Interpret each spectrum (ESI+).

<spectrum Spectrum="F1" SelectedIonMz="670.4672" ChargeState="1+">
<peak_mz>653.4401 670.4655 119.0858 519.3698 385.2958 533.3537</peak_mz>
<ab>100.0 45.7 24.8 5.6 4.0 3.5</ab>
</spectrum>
Ion formula probably C40H64NO7+. Confidence 0.87. Retention time: 321 s.
Peak formulas, by exact mass: 119.0858 C9H11+; 519.3698 C31H51O6+; 653.4401 C40H61O7+ loss of NH3; 670.4655 C40H64NO7+ precursor

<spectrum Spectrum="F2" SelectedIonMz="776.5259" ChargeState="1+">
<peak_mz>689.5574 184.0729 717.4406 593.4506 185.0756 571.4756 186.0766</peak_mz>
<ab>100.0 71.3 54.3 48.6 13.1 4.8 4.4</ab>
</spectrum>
[M+H]+ of PC 36:7, C44H74NO8P (rule-based lipid annotation). Retention time: 324 s.
Peak formulas, by exact mass: 184.0729 C5H15NO4P+

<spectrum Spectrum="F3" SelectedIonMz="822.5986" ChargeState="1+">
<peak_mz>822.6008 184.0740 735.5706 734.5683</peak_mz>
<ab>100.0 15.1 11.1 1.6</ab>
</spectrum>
Likely formula C47H84NO8P ([M+H]+, ion C47H85NO8P+). Class: Glycerophospholipids. Confidence 0.91. Retention time: 388 s.
Peak formulas, by exact mass: 184.0740 C5H15NO4P+; 735.5706 C44H80O6P+ loss of C3H5NO2; 822.6008 C47H85NO8P+ precursor

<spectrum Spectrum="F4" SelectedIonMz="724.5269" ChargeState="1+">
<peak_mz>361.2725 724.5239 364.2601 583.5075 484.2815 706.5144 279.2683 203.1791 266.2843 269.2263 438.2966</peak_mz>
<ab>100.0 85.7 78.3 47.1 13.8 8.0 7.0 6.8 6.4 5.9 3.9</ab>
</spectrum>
Lipid PE O-36:5 (C41H74NO7P, [M+H]+), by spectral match. Only the total of carbons and double bonds is known. (ether phosphatidylethanolamine). Retention time: 397 s.
Peak formulas, by exact mass: 203.1791 C15H23+; 266.2843 C18H36N+; 269.2263 C20H29+; 279.2683 C19H35O+; 361.2725 C23H37O3+; 364.2601 C18H39NO4P+; 438.2966 C21H45NO6P+; 484.2815 C25H43NO6P+; 583.5075 C39H67O3+; 724.5239 C41H75NO7P+ precursor

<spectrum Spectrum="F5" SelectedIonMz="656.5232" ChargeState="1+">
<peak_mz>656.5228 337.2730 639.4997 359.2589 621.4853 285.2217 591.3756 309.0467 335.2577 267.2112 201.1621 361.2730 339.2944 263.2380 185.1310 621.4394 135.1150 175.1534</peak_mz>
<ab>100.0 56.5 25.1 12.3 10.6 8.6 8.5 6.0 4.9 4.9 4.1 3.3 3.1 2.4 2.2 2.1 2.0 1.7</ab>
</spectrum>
Likely formula C41H66O5 ([M+NH4]+, ion C41H70NO5+). Class: Glycerolipids. Confidence 0.97. Retention time: 409 s.
Peak formulas, by exact mass: 263.2380 C18H31O+; 267.2112 C20H27+; 285.2217 C20H29O+; 335.2577 C21H35O3+; 337.2730 C21H37O3+; 359.2589 C23H35O3+; 361.2730 C23H37O3+; 639.4997 C41H67O5+ loss of NH3; 656.5228 C41H70NO5+ precursor

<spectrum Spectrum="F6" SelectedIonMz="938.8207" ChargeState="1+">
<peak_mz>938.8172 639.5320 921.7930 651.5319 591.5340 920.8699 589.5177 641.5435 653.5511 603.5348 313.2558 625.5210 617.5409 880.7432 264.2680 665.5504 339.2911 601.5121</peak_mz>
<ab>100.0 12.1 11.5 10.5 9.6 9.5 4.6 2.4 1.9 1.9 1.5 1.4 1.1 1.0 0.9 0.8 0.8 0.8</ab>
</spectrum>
Level 3: TG 57:6 | C60H104O6 | [M+NH4]+. Sum composition; the individual chains are not resolved. Retention time: 625 s.
Peak formulas, by exact mass: 264.2680 C18H34N+; 339.2911 C21H39O3+; 589.5177 C38H69O4+; 591.5340 C38H71O4+; 603.5348 C39H71O4+; 625.5210 C41H69O4+; 653.5511 C43H73O4+; 665.5504 C44H73O4+; 880.7432 C56H98NO6+ loss of C4H10; 921.7930 C60H105O6+ loss of NH3; 938.8172 C60H108NO6+ precursor

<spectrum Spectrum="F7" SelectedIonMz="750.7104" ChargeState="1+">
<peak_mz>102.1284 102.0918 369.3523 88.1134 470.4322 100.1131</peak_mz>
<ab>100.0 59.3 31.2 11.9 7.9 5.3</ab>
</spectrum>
The ion is C51H92NO2+. Class: Steroids and steroid derivatives. Confidence 0.95. Retention time: 639 s.
Peak formulas, by exact mass: 369.3523 C27H45+

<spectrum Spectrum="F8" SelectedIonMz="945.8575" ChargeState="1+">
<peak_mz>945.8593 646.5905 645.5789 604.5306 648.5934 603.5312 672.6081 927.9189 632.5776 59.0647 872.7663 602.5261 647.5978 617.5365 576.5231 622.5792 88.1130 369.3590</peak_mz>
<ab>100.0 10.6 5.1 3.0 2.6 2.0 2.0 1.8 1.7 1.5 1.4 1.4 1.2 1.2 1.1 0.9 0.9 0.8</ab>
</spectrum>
The ion is C59H113N2O6+. Another ion of the same compound would help confirm this. Confidence 0.95. Retention time: 650 s.
Peak formulas, by exact mass: 88.1130 C5H14N+; 603.5312 C34H71N2O6+; 604.5306 C38H70NO4+; 617.5365 C39H71NO4+•; 622.5792 C39H76NO4+; 632.5776 C41H76O4+•; 645.5789 C37H77N2O6+; 646.5905 C42H78O4+•; 672.6081 C44H80O4+•; 945.8593 C59H113N2O6+ precursor

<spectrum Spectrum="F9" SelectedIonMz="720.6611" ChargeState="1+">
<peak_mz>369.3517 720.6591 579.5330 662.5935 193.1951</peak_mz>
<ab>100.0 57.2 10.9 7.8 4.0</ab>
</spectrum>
Lipid: CE 22:3 (C49H82O2, [M+NH4]+). The chain is known only by its carbons and double bonds. Retention time: 663 s.
Peak formulas, by exact mass: 369.3517 C27H45+; 720.6591 C49H86NO2+ precursor

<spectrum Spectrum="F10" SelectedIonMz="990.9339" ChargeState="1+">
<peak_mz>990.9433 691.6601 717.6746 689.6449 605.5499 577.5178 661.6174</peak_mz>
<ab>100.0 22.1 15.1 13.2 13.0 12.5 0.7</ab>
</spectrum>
Ion formula probably C63H124NO6+. Retention time: 706 s.
Peak formulas, by exact mass: 577.5178 C37H69O4+; 605.5499 C39H73O4+; 689.6449 C45H85O4+; 691.6601 C45H87O4+; 717.6746 C47H89O4+; 990.9433 C63H124NO6+ precursor

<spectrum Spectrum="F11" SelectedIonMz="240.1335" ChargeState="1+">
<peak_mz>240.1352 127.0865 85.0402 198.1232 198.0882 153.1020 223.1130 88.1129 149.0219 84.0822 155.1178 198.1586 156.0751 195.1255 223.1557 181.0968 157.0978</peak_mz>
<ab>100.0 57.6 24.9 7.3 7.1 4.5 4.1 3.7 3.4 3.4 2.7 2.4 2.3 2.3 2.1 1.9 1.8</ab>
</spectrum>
Ion formula probably C11H18N3O3+. Confidence 0.59. Retention time: 1072 s.
Peak formulas, by exact mass: 85.0402 C3H5N2O+; 88.1129 C5H14N+; 127.0865 C6H11N2O+; 153.1020 C8H13N2O+ loss of C3H5NO2; 155.1178 C8H15N2O+ loss of C3H3NO2; 198.0882 C8H12N3O3+ loss of C3H6; 198.1232 C9H16N3O2+ loss of C2H2O; 240.1352 C11H18N3O3+ precursor

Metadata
Source: Homo sapiens
Clinical group: healthy control
Material: plasma
Treatment: peak exercise
Method: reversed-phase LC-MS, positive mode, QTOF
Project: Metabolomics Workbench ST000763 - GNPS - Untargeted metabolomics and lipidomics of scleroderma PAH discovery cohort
